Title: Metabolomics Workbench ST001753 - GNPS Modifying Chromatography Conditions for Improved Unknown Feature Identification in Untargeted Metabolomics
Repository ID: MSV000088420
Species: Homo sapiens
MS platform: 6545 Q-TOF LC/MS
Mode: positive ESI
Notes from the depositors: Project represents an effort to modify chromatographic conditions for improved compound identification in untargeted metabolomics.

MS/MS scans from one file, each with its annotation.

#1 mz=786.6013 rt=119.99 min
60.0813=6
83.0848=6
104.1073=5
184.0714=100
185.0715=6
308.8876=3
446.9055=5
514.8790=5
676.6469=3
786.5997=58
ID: Level 3: PC 36:2 | C44H84NO8P | [M+H]+.

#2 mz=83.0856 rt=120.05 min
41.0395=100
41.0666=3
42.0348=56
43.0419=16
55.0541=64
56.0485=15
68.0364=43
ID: Peaks explained: 55.0541 C4H7+, 41.0395 C3H5+. Ion formula C6H11+; adduct and structure open.

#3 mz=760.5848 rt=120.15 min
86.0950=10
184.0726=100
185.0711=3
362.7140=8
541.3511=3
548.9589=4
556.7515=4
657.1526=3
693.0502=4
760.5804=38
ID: Assigned ions: 184.0726 C5H15NO4P+, 86.0950 C5H12N+. phosphatidylcholine; PC 34:1; C42H82NO8P; [M+H]+. Only the total of carbons and double bonds is known.

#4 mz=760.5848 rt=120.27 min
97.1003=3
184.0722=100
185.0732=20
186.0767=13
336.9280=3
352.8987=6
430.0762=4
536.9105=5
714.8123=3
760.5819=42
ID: Assigned ions: 186.0767 C8H12NO4+, 184.0722 C5H15NO4P+. [M+H]+ of PC 34:1, C42H82NO8P (rule-based lipid annotation). Only the total of carbons and double bonds is known.

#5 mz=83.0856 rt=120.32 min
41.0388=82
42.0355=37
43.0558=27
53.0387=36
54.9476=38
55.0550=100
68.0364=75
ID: Fragments: 55.0550 C4H7+, 53.0387 C4H5+, 41.0388 C3H5+. Ion formula C6H11+; adduct and structure open.

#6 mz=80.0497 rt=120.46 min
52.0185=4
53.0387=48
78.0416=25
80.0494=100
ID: Ion formula C5H6N+; adduct and structure open.

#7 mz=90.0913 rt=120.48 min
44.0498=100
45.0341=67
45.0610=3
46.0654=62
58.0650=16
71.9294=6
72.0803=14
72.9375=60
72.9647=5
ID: Peaks explained: 45.0341 C2H5O+, 44.0498 C2H6N+. Likely formula C4H11NO ([M+H]+, ion C4H12NO+). Likely class: Organonitrogen compounds.
Chance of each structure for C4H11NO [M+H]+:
- 2-(ethylamino)ethanol, CCNCCO (0.34)
- Dimethylethanolamine, CN(C)CCO (0.19)
- not listed (0.47)

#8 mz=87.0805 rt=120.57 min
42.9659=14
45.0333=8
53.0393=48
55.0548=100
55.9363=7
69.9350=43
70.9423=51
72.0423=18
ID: Likely formula C5H10O ([M+H]+, ion C5H11O+). Likely class: Organooxygen compounds.

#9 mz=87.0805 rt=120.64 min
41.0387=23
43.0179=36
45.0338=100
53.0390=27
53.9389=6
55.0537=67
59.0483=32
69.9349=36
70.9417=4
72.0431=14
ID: Likely formula C5H10O ([M+H]+, ion C5H11O+). Likely class: Organooxygen compounds.
Chance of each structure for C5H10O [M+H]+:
- 2-methyl-3-buten-2-ol, C=CC(C)(C)O (0.25)
- 2-Pentanone, CCCC(C)=O (0.12)
- Pentanal, CCCCC=O (0.06)
- not listed (0.57)

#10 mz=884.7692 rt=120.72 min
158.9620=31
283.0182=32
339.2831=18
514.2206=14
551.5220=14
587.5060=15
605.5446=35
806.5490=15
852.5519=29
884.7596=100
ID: No confident match or formula.

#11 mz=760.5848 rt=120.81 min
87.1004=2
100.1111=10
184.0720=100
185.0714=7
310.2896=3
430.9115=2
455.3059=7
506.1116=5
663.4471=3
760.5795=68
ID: phosphatidylcholine; PC 34:1; C42H82NO8P; [M+H]+. Only the total of carbons and double bonds is known.

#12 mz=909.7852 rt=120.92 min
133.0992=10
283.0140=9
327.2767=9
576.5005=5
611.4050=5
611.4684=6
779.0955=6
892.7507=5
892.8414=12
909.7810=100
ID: Unassigned.

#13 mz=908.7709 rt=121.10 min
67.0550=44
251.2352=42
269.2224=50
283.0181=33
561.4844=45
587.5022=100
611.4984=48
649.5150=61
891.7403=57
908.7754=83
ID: Ion formula C58H102NO6+; adduct and structure open.

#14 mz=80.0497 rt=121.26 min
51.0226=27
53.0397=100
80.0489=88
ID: Peaks explained: 53.0397 C4H5+, 51.0226 C4H3+. Ion formula C5H6N+; adduct and structure open.

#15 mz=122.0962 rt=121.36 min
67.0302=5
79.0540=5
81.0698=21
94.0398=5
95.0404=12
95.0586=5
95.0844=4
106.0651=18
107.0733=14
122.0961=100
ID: Ion formula C8H12N+; adduct and structure open.

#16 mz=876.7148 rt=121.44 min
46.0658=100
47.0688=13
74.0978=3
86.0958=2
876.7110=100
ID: Not annotated.

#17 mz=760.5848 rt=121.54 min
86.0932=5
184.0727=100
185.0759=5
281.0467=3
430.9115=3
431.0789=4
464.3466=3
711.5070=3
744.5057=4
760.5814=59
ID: Fragments are those of a phosphatidylcholine. Mass fits PC 34:1, C42H82NO8P, as [M+H]+.

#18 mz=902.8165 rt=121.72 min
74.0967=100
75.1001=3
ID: Ion formula C57H108NO6+; adduct and structure open.

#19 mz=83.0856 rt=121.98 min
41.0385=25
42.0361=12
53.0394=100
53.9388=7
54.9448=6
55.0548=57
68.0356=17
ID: Ion formula C6H11+; adduct and structure open.

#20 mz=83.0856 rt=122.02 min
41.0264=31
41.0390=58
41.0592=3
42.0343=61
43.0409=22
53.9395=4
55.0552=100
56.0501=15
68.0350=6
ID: Fragment formulas: 55.0552 C4H7+, 41.0390 C3H5+. Ion formula C6H11+; adduct and structure open.

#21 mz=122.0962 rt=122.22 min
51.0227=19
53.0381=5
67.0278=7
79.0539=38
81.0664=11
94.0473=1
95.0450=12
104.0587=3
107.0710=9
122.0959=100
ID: Ion formula C8H12N+; adduct and structure open.

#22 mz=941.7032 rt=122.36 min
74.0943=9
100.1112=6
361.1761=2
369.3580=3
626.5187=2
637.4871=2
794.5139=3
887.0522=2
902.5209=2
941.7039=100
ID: No annotation.

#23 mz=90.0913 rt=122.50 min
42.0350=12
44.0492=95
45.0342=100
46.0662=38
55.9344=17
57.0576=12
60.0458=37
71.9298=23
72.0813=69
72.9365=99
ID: Likely formula C4H11NO ([M+H]+, ion C4H12NO+).
Chance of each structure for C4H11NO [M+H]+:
- 2-(ethylamino)ethanol, CCNCCO (0.34)
- Dimethylethanolamine, CN(C)CCO (0.19)
- not listed (0.47)

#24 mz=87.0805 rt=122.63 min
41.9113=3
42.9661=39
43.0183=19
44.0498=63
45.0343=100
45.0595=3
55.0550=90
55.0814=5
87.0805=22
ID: Likely formula C5H10O ([M+H]+, ion C5H11O+). Likely class: Organooxygen compounds.
Chance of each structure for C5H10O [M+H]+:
- 2-Pentanone, CCCC(C)=O (0.17)
- Isovaleraldehyde, CC(C)CC=O (0.04)
- 2-penten-1-ol, CCC=CCO (0.03)
- not listed (0.76)

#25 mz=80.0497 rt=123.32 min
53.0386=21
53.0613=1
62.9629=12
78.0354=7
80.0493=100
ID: Ion formula C5H6N+; adduct and structure open.

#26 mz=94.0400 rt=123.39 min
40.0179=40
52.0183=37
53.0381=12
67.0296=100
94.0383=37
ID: Likely formula C4H3N3 ([M+H]+, ion C4H4N3+).
Chance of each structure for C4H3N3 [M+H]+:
- 1H-imidazole-5-carbonitrile, N#Cc1cnc[nH]1 (0.08)
- 2-(aminomethylidene)propanedinitrile, N#CC(C#N)=CN (0.07)
- not listed (0.85)

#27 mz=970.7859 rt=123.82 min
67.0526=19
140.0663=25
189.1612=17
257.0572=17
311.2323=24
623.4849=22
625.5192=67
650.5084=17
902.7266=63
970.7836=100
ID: Fragments: 902.7266 C58H96NO6+, 650.5084 C42H68NO4+, 625.5192 C41H69O4+, 623.4849 C44H63O2+. Ion formula C63H104NO6+; adduct and structure open. Likely class: Glycerolipids.

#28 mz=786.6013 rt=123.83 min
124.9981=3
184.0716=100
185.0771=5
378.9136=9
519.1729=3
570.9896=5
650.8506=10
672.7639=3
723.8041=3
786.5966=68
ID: PC 36:2, C44H84NO8P, [M+H]+; phosphatidylcholine by its class-specific fragments.

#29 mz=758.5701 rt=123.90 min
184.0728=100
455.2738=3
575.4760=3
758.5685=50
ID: Fragments are those of a phosphatidylcholine. Mass fits PC 34:2, C42H80NO8P, as [M+H]+. Only the total of carbons and double bonds is known.

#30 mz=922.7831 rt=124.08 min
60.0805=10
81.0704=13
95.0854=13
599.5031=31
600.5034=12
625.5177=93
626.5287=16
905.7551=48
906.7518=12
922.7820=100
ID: Ion formula C59H104NO6+; adduct and structure open. Likely class: Glycerolipids.

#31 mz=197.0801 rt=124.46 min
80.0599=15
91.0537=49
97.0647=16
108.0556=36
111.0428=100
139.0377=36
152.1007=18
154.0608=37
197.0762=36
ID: Likely formula C10H12O4 ([M+H]+, ion C10H13O4+).
Chance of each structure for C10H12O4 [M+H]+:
- 2,6-dimethoxy-3,5-dimethylcyclohexa-2,5-diene-1,4-dione, COC1=C(C)C(=O)C(C)=C(OC)C1=O (0.29)
- Aurantiogliocladin, COC1=C(OC)C(=O)C(C)=C(C)C1=O (0.07)
- 4,5-dimethoxy-3,6-dimethylcyclohexa-3,5-diene-1,2-dione, COC1=C(C)C(=O)C(=O)C(C)=C1OC (0.04)
- p-Benzoquinone, 2,5-dimethoxy-3,6-dimethyl-, COC1=C(C)C(=O)C(OC)=C(C)C1=O (0.04)
- not listed (0.56)

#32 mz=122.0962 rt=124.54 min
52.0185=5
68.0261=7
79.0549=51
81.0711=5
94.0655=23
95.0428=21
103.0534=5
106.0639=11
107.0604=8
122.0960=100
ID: Likely formula C8H11N ([M+H]+, ion C8H12N+).
Chance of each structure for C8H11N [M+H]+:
- 5-Ethyl-2-methylpyridine, CCc1ccc(C)nc1 (0.17)
- 2-Ethylaniline, CCc1ccccc1N (0.06)
- 4-ethylaniline, CCc1ccc(N)cc1 (0.06)
- not listed (0.71)

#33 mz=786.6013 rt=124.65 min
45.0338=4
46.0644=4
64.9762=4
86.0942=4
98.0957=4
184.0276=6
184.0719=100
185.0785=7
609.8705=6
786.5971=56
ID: [M+H]+ of PC 36:2, C44H84NO8P (rule-based lipid annotation). Only the total of carbons and double bonds is known.

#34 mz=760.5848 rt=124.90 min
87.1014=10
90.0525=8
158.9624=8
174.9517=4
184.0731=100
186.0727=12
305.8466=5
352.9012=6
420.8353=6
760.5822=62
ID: PC 34:1, C42H82NO8P, [M+H]+; phosphatidylcholine by its class-specific fragments.

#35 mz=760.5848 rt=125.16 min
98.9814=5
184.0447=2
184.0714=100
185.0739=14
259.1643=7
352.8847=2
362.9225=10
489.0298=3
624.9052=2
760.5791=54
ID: Level 3: PC 34:1 | C42H82NO8P | [M+H]+.

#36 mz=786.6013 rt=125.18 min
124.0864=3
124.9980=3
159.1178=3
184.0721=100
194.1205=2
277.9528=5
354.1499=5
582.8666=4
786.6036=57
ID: Lipid: PC 36:2 (C44H84NO8P, [M+H]+). Sum composition; the individual chains are not resolved.

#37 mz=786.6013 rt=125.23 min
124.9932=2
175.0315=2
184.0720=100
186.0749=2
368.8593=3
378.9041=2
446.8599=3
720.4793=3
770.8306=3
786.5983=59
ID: Lipid: PC 36:2 (C44H84NO8P, [M+H]+). Sum composition; the individual chains are not resolved.

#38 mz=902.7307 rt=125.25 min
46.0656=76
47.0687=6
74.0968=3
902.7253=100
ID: Unassigned.
